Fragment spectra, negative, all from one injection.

Scan(id="F1", precursor_mz=108.0204, z="1-", ions=[(65.0145, 120, "C3HN2-"), (66.0350, 122), (84.9300, 94), (90.0099, 999, "C4N3-"), (108.0204, 193, "C4H2N3O- (precursor)")])
Result: Likely formula C4H3N3O ([M-H]-, ion C4H2N3O-). Confidence 0.98. Retention time: 26.4 min. Collision energy 37.
Ranked candidates for C4H3N3O [M-H]-: 2-[amino(hydroxy)methylidene]propanedinitrile, N#CC(C#N)=C(N)O: 0.20; N#CCC(C#N)=NO (in silico): 0.11; 2-[(hydroxyamino)methylidene]propanedinitrile, N#CC(C#N)=CNO: 0.07; none of these: 0.62

Scan(id="F2", precursor_mz=144.0665, z="1-", ions=[(58.0296, 999, "C2H4NO-"), (69.9458, 221), (102.0558, 828, "C4H8NO2-")])
Result: Likely formula C6H11NO3 ([M-H]-, ion C6H10NO3-). Confidence 0.91. Retention time: 26.5 min. Collision energy 37.
Ranked candidates for C6H11NO3 [M-H]-: 4-acetamidobutanoate, CC(=O)NCCCC(=O)O: 0.41; 2-acetamidobutanoic acid, CCC(NC(C)=O)C(=O)O: 0.13; none of these: 0.46

Scan(id="F3", precursor_mz=103.0402, z="1-", ions=[(57.0343, 38), (59.0138, 999, "C2H3O2-"), (75.0621, 42), (103.0401, 48, "C4H7O3- (precursor)")])
Result: Ion formula C4H7O3-; adduct and structure open. Confidence 1.00. Retention time: 26.6 min. Collision energy 37.

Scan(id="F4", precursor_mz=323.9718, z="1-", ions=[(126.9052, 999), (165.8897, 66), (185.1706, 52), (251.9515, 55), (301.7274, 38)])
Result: Unknown. Retention time: 26.6 min. Collision energy 37.

Scan(id="F5", precursor_mz=92.0255, z="1-", ions=[(65.0144, 999, "C3HN2-"), (92.0254, 208, "C4H2N3- (precursor)")])
Result: Likely formula C4H3N3 ([M-H]-, ion C4H2N3-). Confidence 0.99. Retention time: 26.5 min. Collision energy 37.
Ranked candidates for C4H3N3 [M-H]-: 2-(aminomethylidene)propanedinitrile, N#CC(C#N)=CN: 0.29; 2-aminobut-2-enedinitrile, N#CC=C(N)C#N: 0.05; 1H-pyrazole-4-carbonitrile, N#Cc1cn[nH]c1: 0.04; none of these: 0.62

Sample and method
Organism or sample type: Mus musculus
MS platform: Thermo Q Exactive Plus Orbitrap
Run details: genotype: GLS2 knockout; treatment: 5 mM glutamine resupply after glutamine-free medium; material: primary hepatocytes; time: 60 min after glutamine; chromatography: Other; HILICpak VT50 2D column (150 mm x 2.0 mm, 5 µm particle size, Shodex, Japan)
Data set: GLS2KO vs WT mouse hepatocytes
